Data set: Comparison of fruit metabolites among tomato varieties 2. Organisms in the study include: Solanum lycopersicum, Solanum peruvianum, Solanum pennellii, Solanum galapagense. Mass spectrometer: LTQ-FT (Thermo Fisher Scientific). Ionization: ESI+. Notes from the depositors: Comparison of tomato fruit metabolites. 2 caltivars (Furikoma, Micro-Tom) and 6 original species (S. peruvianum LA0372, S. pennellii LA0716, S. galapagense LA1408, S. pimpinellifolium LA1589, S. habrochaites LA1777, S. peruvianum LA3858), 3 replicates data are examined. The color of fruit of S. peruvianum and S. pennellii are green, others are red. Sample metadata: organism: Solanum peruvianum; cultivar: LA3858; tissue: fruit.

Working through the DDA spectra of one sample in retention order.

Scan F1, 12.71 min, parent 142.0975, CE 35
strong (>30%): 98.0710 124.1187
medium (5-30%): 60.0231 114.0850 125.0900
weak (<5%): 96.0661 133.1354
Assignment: The ion is C6H12N3O+.

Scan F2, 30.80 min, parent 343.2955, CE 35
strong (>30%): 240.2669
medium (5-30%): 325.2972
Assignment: The ion is C19H39N2O3+.
